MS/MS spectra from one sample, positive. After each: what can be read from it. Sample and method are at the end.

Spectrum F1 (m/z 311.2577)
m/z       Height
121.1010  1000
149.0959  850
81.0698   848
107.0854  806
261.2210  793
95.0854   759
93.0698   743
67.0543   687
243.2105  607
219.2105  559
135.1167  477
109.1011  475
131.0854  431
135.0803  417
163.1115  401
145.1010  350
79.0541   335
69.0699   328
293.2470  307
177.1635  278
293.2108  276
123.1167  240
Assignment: Composition C19H35O3+; not identified further. tR 6.5 min.
Peak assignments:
- 293.2470 = C19H33O2+ (H2O lost)
- 261.2210 = C18H29O+ (CH6O2 lost)
- 243.2105 = C18H27+ (CH8O3 lost)
- 219.2105 = C16H27+ (C3H8O3 lost)
- 177.1635 = C13H21+
- 163.1115 = C11H15O+
- 149.0959 = C10H13O+
- 145.1010 = C11H13+
- 135.1167 = C10H15+
- 135.0803 = C9H11O+
- 131.0854 = C10H11+
- 123.1167 = C9H15+
- 109.1011 = C8H13+
- 107.0854 = C8H11+
- 95.0854 = C7H11+
- 93.0698 = C7H9+
- 81.0698 = C6H9+
- 79.0541 = C6H7+
- 69.0699 = C5H9+
- 67.0543 = C5H7+

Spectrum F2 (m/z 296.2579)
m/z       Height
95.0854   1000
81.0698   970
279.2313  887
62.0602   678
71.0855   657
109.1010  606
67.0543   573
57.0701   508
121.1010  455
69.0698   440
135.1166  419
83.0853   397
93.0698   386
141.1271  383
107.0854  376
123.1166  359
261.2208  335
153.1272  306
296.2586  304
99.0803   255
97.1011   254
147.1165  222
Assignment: Lipid: NAE 16:2 (C18H33NO2, [M+H]+). Double-bond position and branching are not determined. tR 6.5 min.
Peak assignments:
- 296.2586 = C18H34NO2+ precursor
- 279.2313 = C18H31O2+ (NH3 lost)
- 261.2208 = C18H29O+ (H2O + NH3 lost)
- 153.1272 = C10H17O+
- 147.1165 = C11H15+
- 141.1271 = C9H17O+
- 135.1166 = C10H15+
- 123.1166 = C9H15+
- 109.1010 = C8H13+
- 107.0854 = C8H11+
- 99.0803 = C6H11O+
- 97.1011 = C7H13+
- 95.0854 = C7H11+
- 93.0698 = C7H9+
- 83.0853 = C6H11+
- 81.0698 = C6H9+
- 71.0855 = C5H11+
- 69.0698 = C5H9+
- 67.0543 = C5H7+
- 62.0602 = C2H8NO+
- 57.0701 = C4H9+

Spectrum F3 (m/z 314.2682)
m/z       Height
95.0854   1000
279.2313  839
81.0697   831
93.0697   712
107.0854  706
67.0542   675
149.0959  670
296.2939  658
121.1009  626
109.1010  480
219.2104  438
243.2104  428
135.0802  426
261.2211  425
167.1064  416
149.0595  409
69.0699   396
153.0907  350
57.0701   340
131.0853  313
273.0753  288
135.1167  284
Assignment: C18H36NO3+; most likely C18H32O3 as [M+NH4]+. No structure assigned. tR 6.5 min.
Peak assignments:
- 279.2313 = C18H31O2+ (H2O + NH3 lost)
- 261.2211 = C18H29O+ (2 H2O + NH3 lost)
- 243.2104 = C18H27+ (H9NO3 lost)
- 219.2104 = C16H27+ (C2H9NO3 lost)
- 167.1064 = C10H15O2+
- 153.0907 = C9H13O2+
- 149.0959 = C10H13O+
- 135.1167 = C10H15+
- 135.0802 = C9H11O+
- 131.0853 = C10H11+
- 109.1010 = C8H13+
- 107.0854 = C8H11+
- 95.0854 = C7H11+
- 93.0697 = C7H9+
- 81.0697 = C6H9+
- 69.0699 = C5H9+
- 67.0542 = C5H7+
- 57.0701 = C4H9+

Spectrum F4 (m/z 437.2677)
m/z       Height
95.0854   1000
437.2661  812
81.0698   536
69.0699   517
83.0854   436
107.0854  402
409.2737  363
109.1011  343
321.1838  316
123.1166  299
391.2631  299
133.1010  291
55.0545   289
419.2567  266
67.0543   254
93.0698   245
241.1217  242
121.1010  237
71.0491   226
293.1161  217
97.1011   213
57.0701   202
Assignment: Composition C28H37O4+; not identified further. tR 6.5 min.
Peak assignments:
- 437.2661 = C28H37O4+ precursor
- 419.2567 = C28H35O3+ (H2O lost)
- 409.2737 = C27H37O3+ (CO lost)
- 391.2631 = C27H35O2+ (CH2O2 lost)
- 321.1838 = C22H25O2+
- 293.1161 = C19H17O3+
- 241.1217 = C16H17O2+
- 133.1010 = C10H13+
- 123.1166 = C9H15+
- 109.1011 = C8H13+
- 107.0854 = C8H11+
- 97.1011 = C7H13+
- 95.0854 = C7H11+
- 93.0698 = C7H9+
- 83.0854 = C6H11+
- 81.0698 = C6H9+
- 71.0491 = C4H7O+
- 69.0699 = C5H9+
- 67.0543 = C5H7+
- 57.0701 = C4H9+
- 55.0545 = C4H7+

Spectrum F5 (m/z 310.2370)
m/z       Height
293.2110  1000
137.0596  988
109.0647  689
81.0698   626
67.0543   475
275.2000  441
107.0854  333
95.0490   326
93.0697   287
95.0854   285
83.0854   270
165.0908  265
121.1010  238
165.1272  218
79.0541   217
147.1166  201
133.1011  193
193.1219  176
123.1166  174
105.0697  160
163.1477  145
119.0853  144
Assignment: Composition C18H32NO3+; not identified further. tR 6.5 min.
Peak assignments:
- 293.2110 = C18H29O3+ (NH3 lost)
- 275.2000 = C18H27O2+ (H2O + NH3 lost)
- 193.1219 = C12H17O2+
- 165.1272 = C11H17O+
- 165.0908 = C10H13O2+
- 163.1477 = C12H19+
- 147.1166 = C11H15+
- 137.0596 = C8H9O2+
- 133.1011 = C10H13+
- 123.1166 = C9H15+
- 119.0853 = C9H11+
- 109.0647 = C7H9O+
- 107.0854 = C8H11+
- 105.0697 = C8H9+
- 95.0854 = C7H11+
- 95.0490 = C6H7O+
- 93.0697 = C7H9+
- 83.0854 = C6H11+
- 81.0698 = C6H9+
- 79.0541 = C6H7+
- 67.0543 = C5H7+

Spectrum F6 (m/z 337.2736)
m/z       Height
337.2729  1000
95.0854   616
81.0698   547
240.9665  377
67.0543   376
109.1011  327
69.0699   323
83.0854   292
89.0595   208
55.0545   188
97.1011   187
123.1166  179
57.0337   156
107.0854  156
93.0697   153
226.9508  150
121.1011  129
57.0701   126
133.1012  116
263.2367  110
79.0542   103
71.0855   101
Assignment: Composition C21H37O3+; not identified further. tR 6.5 min.
Peak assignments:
- 337.2729 = C21H37O3+ precursor
- 263.2367 = C18H31O+ (C3H6O2 lost)
- 133.1012 = C10H13+
- 123.1166 = C9H15+
- 109.1011 = C8H13+
- 107.0854 = C8H11+
- 97.1011 = C7H13+
- 95.0854 = C7H11+
- 93.0697 = C7H9+
- 83.0854 = C6H11+
- 81.0698 = C6H9+
- 79.0542 = C6H7+
- 71.0855 = C5H11+
- 69.0699 = C5H9+
- 67.0543 = C5H7+
- 57.0701 = C4H9+
- 57.0337 = C3H5O+
- 55.0545 = C4H7+

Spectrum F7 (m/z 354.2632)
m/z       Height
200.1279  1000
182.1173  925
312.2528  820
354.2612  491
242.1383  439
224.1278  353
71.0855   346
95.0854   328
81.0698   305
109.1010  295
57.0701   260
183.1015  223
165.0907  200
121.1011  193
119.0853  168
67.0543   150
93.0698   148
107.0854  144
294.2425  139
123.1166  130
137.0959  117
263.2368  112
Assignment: Composition C20H36NO4+; not identified further. tR 6.6 min.
Peak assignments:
- 354.2612 = C20H36NO4+ precursor
- 312.2528 = C18H34NO3+ (C2H2O lost)
- 294.2425 = C18H32NO2+ (C2H4O2 lost)
- 263.2368 = C18H31O+ (C2H5NO3 lost)
- 242.1383 = C12H20NO4+
- 224.1278 = C12H18NO3+
- 200.1279 = C10H18NO3+
- 183.1015 = C10H15O3+
- 182.1173 = C10H16NO2+
- 165.0907 = C10H13O2+
- 137.0959 = C9H13O+
- 123.1166 = C9H15+
- 119.0853 = C9H11+
- 109.1010 = C8H13+
- 107.0854 = C8H11+
- 95.0854 = C7H11+
- 93.0698 = C7H9+
- 81.0698 = C6H9+
- 71.0855 = C5H11+
- 67.0543 = C5H7+
- 57.0701 = C4H9+

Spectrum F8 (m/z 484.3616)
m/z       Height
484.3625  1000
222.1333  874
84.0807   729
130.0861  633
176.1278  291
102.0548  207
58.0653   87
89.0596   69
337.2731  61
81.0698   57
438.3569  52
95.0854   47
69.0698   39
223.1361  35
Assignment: C27H50NO6+; most likely C27H49NO6 as [M+H]+. No structure assigned. tR 6.6 min.
Peak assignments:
- 484.3625 = C27H50NO6+ precursor
- 438.3569 = C26H48NO4+ (CH2O2 lost)
- 337.2731 = C21H37O3+
- 222.1333 = C9H20NO5+
- 176.1278 = C8H18NO3+
- 130.0861 = C6H12NO2+
- 102.0548 = C4H8NO2+
- 95.0854 = C7H11+
- 84.0807 = C5H10N+
- 81.0698 = C6H9+
- 69.0698 = C5H9+
- 58.0653 = C3H8N+

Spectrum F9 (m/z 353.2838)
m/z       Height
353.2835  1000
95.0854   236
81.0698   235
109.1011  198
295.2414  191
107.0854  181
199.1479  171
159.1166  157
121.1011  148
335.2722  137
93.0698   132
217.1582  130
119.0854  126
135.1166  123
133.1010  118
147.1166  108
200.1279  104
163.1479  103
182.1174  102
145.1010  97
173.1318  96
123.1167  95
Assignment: Best ion formula, uncertain: C25H37O+. This ion alone may not settle the call. tR 6.6 min.
Peak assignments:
- 353.2835 = C25H37O+ precursor
- 335.2722 = C25H35+ (H2O lost)
- 295.2414 = C22H31+ (C3H6O lost)
- 217.1582 = C15H21O+
- 199.1479 = C15H19+
- 173.1318 = C13H17+
- 163.1479 = C12H19+
- 159.1166 = C12H15+
- 147.1166 = C11H15+
- 145.1010 = C11H13+
- 135.1166 = C10H15+
- 133.1010 = C10H13+
- 123.1167 = C9H15+
- 119.0854 = C9H11+
- 109.1011 = C8H13+
- 107.0854 = C8H11+
- 95.0854 = C7H11+
- 93.0698 = C7H9+
- 81.0698 = C6H9+

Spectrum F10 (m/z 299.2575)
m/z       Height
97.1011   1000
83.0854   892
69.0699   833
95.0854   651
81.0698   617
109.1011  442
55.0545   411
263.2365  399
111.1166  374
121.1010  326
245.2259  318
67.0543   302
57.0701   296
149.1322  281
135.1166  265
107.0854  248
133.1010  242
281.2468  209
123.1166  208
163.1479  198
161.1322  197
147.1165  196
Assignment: Composition C18H35O3+; not identified further. tR 6.6 min.
Peak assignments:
- 281.2468 = C18H33O2+ (H2O lost)
- 263.2365 = C18H31O+ (2 H2O lost)
- 245.2259 = C18H29+ (3 H2O lost)
- 163.1479 = C12H19+
- 161.1322 = C12H17+
- 149.1322 = C11H17+
- 147.1165 = C11H15+
- 135.1166 = C10H15+
- 133.1010 = C10H13+
- 123.1166 = C9H15+
- 111.1166 = C8H15+
- 109.1011 = C8H13+
- 107.0854 = C8H11+
- 97.1011 = C7H13+
- 95.0854 = C7H11+
- 83.0854 = C6H11+
- 81.0698 = C6H9+
- 69.0699 = C5H9+
- 67.0543 = C5H7+
- 57.0701 = C4H9+
- 55.0545 = C4H7+

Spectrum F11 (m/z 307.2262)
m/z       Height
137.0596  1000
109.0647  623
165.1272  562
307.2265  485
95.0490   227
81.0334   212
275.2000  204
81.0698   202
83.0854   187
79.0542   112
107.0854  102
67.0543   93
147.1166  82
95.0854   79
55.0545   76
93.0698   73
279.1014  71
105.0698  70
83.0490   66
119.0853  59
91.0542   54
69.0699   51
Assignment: Composition C19H31O3+; not identified further. tR 6.6 min.
Peak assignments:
- 307.2265 = C19H31O3+ precursor
- 275.2000 = C18H27O2+ (CH4O lost)
- 165.1272 = C11H17O+
- 147.1166 = C11H15+
- 137.0596 = C8H9O2+
- 119.0853 = C9H11+
- 109.0647 = C7H9O+
- 107.0854 = C8H11+
- 105.0698 = C8H9+
- 95.0854 = C7H11+
- 95.0490 = C6H7O+
- 93.0698 = C7H9+
- 91.0542 = C7H7+
- 83.0854 = C6H11+
- 83.0490 = C5H7O+
- 81.0698 = C6H9+
- 81.0334 = C5H5O+
- 79.0542 = C6H7+
- 69.0699 = C5H9+
- 67.0543 = C5H7+
- 55.0545 = C4H7+

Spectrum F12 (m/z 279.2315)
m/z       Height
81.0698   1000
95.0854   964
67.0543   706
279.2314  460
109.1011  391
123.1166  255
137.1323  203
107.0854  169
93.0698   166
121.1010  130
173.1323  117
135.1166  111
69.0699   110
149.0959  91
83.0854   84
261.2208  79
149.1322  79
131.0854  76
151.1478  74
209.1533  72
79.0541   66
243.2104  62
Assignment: Composition C18H31O2+; not identified further. Likely class: Fatty Acyls. tR 6.6 min.
Peak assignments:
- 279.2314 = C18H31O2+ precursor
- 261.2208 = C18H29O+ (H2O lost)
- 243.2104 = C18H27+ (2 H2O lost)
- 209.1533 = C13H21O2+ (C5H10 lost)
- 151.1478 = C11H19+
- 149.1322 = C11H17+
- 149.0959 = C10H13O+
- 137.1323 = C10H17+
- 135.1166 = C10H15+
- 131.0854 = C10H11+
- 123.1166 = C9H15+
- 109.1011 = C8H13+
- 107.0854 = C8H11+
- 95.0854 = C7H11+
- 93.0698 = C7H9+
- 83.0854 = C6H11+
- 81.0698 = C6H9+
- 79.0541 = C6H7+
- 69.0699 = C5H9+
- 67.0543 = C5H7+

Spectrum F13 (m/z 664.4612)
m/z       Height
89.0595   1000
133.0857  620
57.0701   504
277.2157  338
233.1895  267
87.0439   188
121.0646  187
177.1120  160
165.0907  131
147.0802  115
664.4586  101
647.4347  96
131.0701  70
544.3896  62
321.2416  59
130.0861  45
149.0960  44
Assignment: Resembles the [M+NH4]+ spectrum of Nonoxynol-9 (CCCCCCCCCc1ccc(OCCOCCOCCOCCOCCOCCOCCOCCOCCO)cc1, m/z 634.4525); the precursor differs by +CH2O. Formula C34H62O11, [M+NH4]+. The scaffold is a hypothesis. tR 6.6 min.
Peak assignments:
- 664.4586 = C34H66NO11+ precursor
- 647.4347 = C34H63O11+ (NH3 lost)
- 321.2416 = C20H33O3+
- 277.2157 = C18H29O2+
- 177.1120 = C8H17O4+
- 165.0907 = C10H13O2+
- 149.0960 = C10H13O+
- 147.0802 = C10H11O+
- 133.0857 = C6H13O3+
- 131.0701 = C6H11O3+
- 121.0646 = C8H9O+
- 89.0595 = C4H9O2+
- 87.0439 = C4H7O2+
- 57.0701 = C4H9+

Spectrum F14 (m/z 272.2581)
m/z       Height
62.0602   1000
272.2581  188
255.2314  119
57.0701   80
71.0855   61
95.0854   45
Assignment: Myristoyl Ethanolamide, C16H33NO2, [M+H]+, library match (level 2). SMILES CCCCCCCCCCCCCC(=O)NCCO Chain, branch and double-bond positions are not determined. (Organonitrogen compounds). tR 6.7 min.
Peak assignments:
- 272.2581 = C16H34NO2+ precursor
- 95.0854 = C7H11+
- 71.0855 = C5H11+
- 62.0602 = C2H8NO+
- 57.0701 = C4H9+

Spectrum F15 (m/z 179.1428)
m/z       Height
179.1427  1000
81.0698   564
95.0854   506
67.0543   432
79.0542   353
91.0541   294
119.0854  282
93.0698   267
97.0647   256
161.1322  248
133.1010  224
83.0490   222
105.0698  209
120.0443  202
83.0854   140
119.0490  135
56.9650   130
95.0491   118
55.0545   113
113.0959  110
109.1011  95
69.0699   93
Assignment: Composition C12H19O+; not identified further. tR 6.7 min.
Peak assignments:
- 179.1427 = C12H19O+ precursor
- 161.1322 = C12H17+ (H2O lost)
- 133.1010 = C10H13+ (C2H6O lost)
- 119.0854 = C9H11+ (C3H8O lost)
- 113.0959 = C7H13O+ (C5H6 lost)
- 109.1011 = C8H13+ (C4H6O lost)
- 105.0698 = C8H9+ (C4H10O lost)
- 97.0647 = C6H9O+ (C6H10 lost)
- 95.0854 = C7H11+ (C5H8O lost)
- 95.0491 = C6H7O+ (C6H12 lost)
- 93.0698 = C7H9+ (C5H10O lost)
- 91.0541 = C7H7+ (C5H12O lost)
- 83.0854 = C6H11+ (C6H8O lost)
- 83.0490 = C5H7O+ (C7H12 lost)
- 81.0698 = C6H9+ (C6H10O lost)
- 79.0542 = C6H7+
- 69.0699 = C5H9+
- 67.0543 = C5H7+
- 55.0545 = C4H7+

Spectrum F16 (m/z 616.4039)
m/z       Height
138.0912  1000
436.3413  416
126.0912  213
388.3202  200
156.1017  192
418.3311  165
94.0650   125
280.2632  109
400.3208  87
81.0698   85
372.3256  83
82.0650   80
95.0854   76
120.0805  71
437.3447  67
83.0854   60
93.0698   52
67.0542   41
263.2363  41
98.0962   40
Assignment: Composition C32H58NO10+; not identified further. tR 6.7 min.
Peak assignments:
- 436.3413 = C26H46NO4+
- 418.3311 = C26H44NO3+
- 388.3202 = C25H42NO2+
- 372.3256 = C25H42NO+
- 280.2632 = C18H34NO+
- 263.2363 = C18H31O+
- 156.1017 = C8H14NO2+
- 138.0912 = C8H12NO+
- 126.0912 = C7H12NO+
- 120.0805 = C8H10N+
- 98.0962 = C6H12N+
- 95.0854 = C7H11+
- 94.0650 = C6H8N+
- 93.0698 = C7H9+
- 83.0854 = C6H11+
- 82.0650 = C5H8N+
- 81.0698 = C6H9+
- 67.0542 = C5H7+

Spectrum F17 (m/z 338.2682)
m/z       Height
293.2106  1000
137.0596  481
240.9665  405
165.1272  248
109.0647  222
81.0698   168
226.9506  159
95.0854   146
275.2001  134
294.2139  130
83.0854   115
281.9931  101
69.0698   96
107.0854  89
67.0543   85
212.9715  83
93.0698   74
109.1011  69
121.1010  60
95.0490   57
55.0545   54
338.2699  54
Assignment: Composition C20H36NO3+; not identified further. tR 6.7 min.
Peak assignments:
- 338.2699 = C20H36NO3+ precursor
- 293.2106 = C18H29O3+ (C2H7N lost)
- 275.2001 = C18H27O2+ (C2H9NO lost)
- 165.1272 = C11H17O+
- 137.0596 = C8H9O2+
- 109.1011 = C8H13+
- 109.0647 = C7H9O+
- 107.0854 = C8H11+
- 95.0854 = C7H11+
- 95.0490 = C6H7O+
- 93.0698 = C7H9+
- 83.0854 = C6H11+
- 81.0698 = C6H9+
- 69.0698 = C5H9+
- 67.0543 = C5H7+
- 55.0545 = C4H7+

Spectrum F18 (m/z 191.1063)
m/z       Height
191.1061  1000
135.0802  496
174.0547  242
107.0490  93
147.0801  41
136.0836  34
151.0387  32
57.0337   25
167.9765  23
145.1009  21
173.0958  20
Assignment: Composition C12H15O2+; not identified further. tR 6.7 min.
Peak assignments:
- 191.1061 = C12H15O2+ precursor
- 173.0958 = C12H13O+ (H2O lost)
- 147.0801 = C10H11O+ (C2H4O lost)
- 145.1009 = C11H13+ (CH2O2 lost)
- 135.0802 = C9H11O+ (C3H4O lost)
- 107.0490 = C7H7O+ (C5H8O lost)
- 57.0337 = C3H5O+

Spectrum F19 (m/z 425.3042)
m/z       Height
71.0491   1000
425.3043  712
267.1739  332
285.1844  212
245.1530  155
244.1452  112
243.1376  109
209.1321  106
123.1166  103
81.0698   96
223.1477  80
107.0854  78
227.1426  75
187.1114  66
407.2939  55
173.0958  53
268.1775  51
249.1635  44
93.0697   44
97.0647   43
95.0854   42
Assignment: Composition C28H41O3+; not identified further. tR 6.7 min.
Peak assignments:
- 425.3043 = C28H41O3+ precursor
- 407.2939 = C28H39O2+ (H2O lost)
- 285.1844 = C19H25O2+
- 267.1739 = C19H23O+
- 249.1635 = C19H21+
- 245.1530 = C16H21O2+
- 244.1452 = C16H20O2+•
- 243.1376 = C16H19O2+
- 227.1426 = C16H19O+
- 223.1477 = C17H19+
- 209.1321 = C16H17+
- 187.1114 = C13H15O+
- 173.0958 = C12H13O+
- 123.1166 = C9H15+
- 107.0854 = C8H11+
- 97.0647 = C6H9O+
- 95.0854 = C7H11+
- 93.0697 = C7H9+
- 81.0698 = C6H9+
- 71.0491 = C4H7O+

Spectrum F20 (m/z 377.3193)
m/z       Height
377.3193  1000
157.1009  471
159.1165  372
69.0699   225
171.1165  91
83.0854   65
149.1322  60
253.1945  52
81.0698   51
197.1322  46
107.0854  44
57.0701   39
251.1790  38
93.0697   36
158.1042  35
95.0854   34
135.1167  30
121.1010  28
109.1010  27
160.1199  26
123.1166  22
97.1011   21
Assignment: Composition C28H41+; not identified further. tR 6.7 min.
Possible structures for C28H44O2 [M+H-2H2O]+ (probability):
- CC1=C(C=CC2=CCCC3(C)C2CCC3C(C)C=CC(C)C(C)C)CC(O)CC1O: 0.06
- CC(C)C(C)C=CC(C)C1CCC2C3=C(CCC21C)C1(C)CCC(O)CC1(O)C=C3 (in silico): 0.05
- something else: 0.89
Peak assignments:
- 377.3193 = C28H41+ precursor
- 253.1945 = C19H25+
- 251.1790 = C19H23+
- 197.1322 = C15H17+
- 171.1165 = C13H15+
- 159.1165 = C12H15+
- 157.1009 = C12H13+
- 149.1322 = C11H17+
- 135.1167 = C10H15+
- 123.1166 = C9H15+
- 109.1010 = C8H13+
- 107.0854 = C8H11+
- 97.1011 = C7H13+
- 95.0854 = C7H11+
- 93.0697 = C7H9+
- 83.0854 = C6H11+
- 81.0698 = C6H9+
- 69.0699 = C5H9+
- 57.0701 = C4H9+

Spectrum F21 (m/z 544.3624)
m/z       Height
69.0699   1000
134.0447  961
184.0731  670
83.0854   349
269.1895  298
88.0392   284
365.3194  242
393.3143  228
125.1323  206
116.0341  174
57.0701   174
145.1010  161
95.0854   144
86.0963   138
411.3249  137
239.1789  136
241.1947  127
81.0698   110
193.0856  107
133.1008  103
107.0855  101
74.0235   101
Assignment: Level 4: C32H50NO6+. tR 6.7 min.
Peak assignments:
- 411.3249 = C28H43O2+
- 393.3143 = C28H41O+
- 365.3194 = C27H41+
- 269.1895 = C19H25O+
- 241.1947 = C18H25+
- 239.1789 = C18H23+
- 193.0856 = C11H13O3+
- 184.0731 = C9H12O4+•
- 145.1010 = C11H13+
- 133.1008 = C10H13+
- 125.1323 = C9H17+
- 107.0855 = C8H11+
- 95.0854 = C7H11+
- 83.0854 = C6H11+
- 81.0698 = C6H9+
- 69.0699 = C5H9+
- 57.0701 = C4H9+

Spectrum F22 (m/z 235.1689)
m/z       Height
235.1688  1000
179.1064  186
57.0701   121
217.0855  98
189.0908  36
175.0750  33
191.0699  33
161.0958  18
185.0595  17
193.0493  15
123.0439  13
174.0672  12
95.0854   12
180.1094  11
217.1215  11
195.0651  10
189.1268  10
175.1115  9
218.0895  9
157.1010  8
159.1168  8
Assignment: C15H23O2+; most likely C15H22O2 as [M+H]+. No structure assigned. tR 6.8 min.
Possible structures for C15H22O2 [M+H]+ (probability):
- 3,5-Ditert-butyl-4-hydroxybenzaldehyde, CC(C)(C)c1cc(C=O)cc(C(C)(C)C)c1O: 0.39
- 3,5-Di-tert-butylsalicylaldehyde, CC(C)(C)c1cc(C=O)c(O)c(C(C)(C)C)c1: 0.19
- 3,5-Di-tert-butylbenzoic acid, CC(C)(C)c1cc(C(=O)O)cc(C(C)(C)C)c1: 0.04
- something else: 0.38
Peak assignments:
- 235.1688 = C15H23O2+ precursor
- 189.1268 = C13H17O+ (C2H6O lost)
- 179.1064 = C11H15O2+ (C4H8 lost)
- 175.1115 = C12H15O+ (C3H8O lost)
- 161.0958 = C11H13O+ (C4H10O lost)
- 159.1168 = C12H15+ (C3H8O2 lost)
- 157.1010 = C12H13+ (C3H10O2 lost)
- 123.0439 = C7H7O2+
- 95.0854 = C7H11+
- 57.0701 = C4H9+

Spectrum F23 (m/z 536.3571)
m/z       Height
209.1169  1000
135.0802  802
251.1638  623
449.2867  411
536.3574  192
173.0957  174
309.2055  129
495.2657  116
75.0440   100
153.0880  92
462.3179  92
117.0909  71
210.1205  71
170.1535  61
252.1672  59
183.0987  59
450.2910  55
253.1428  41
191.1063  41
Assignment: C30H50NO7+; most likely C30H46O7 as [M+NH4]+. No structure assigned. Likely class: Benzene and substituted derivatives. tR 6.8 min.
Peak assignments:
- 536.3574 = C30H50NO7+ precursor
- 309.2055 = C18H29O4+
- 253.1428 = C14H21O4+
- 251.1638 = C15H23O3+
- 209.1169 = C12H17O3+
- 191.1063 = C12H15O2+
- 173.0957 = C12H13O+
- 170.1535 = C10H20NO+
- 135.0802 = C9H11O+
- 117.0909 = C6H13O2+
- 75.0440 = C3H7O2+

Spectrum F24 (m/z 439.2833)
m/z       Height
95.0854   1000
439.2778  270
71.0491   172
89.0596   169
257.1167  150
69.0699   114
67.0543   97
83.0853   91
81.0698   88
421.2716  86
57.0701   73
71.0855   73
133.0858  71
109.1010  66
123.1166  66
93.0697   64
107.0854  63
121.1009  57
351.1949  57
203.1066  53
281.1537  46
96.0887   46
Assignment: Composition C28H39O4+; not identified further. tR 6.9 min.
Peak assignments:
- 421.2716 = C28H37O3+ (H2O lost)
- 351.1949 = C23H27O3+ (C5H12O lost)
- 281.1537 = C19H21O2+
- 257.1167 = C16H17O3+
- 203.1066 = C13H15O2+
- 123.1166 = C9H15+
- 109.1010 = C8H13+
- 107.0854 = C8H11+
- 95.0854 = C7H11+
- 93.0697 = C7H9+
- 83.0853 = C6H11+
- 81.0698 = C6H9+
- 71.0855 = C5H11+
- 71.0491 = C4H7O+
- 69.0699 = C5H9+
- 67.0543 = C5H7+
- 57.0701 = C4H9+

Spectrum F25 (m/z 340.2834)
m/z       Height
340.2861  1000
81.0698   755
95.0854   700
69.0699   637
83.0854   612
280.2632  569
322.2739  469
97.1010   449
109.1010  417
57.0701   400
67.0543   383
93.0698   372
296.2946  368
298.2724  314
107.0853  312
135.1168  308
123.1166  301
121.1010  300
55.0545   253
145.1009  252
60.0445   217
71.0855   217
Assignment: Composition C20H38NO3+; not identified further. tR 6.9 min.
Peak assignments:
- 340.2861 = C20H38NO3+ precursor
- 322.2739 = C20H36NO2+ (H2O lost)
- 296.2946 = C19H38NO+ (CO2 lost)
- 280.2632 = C18H34NO+ (C2H4O2 lost)
- 145.1009 = C11H13+
- 135.1168 = C10H15+
- 123.1166 = C9H15+
- 109.1010 = C8H13+
- 107.0853 = C8H11+
- 97.1010 = C7H13+
- 95.0854 = C7H11+
- 93.0698 = C7H9+
- 83.0854 = C6H11+
- 81.0698 = C6H9+
- 71.0855 = C5H11+
- 69.0699 = C5H9+
- 67.0543 = C5H7+
- 60.0445 = C2H6NO+
- 57.0701 = C4H9+
- 55.0545 = C4H7+

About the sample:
Organism or sample type: Alternaria
MS platform: Q Exactive
Material: fungal culture extract
Method: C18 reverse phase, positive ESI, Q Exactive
Extract: ethyl acetate
Time: 3 weeks
Study: Chemical and Genetic Fungal Diversity
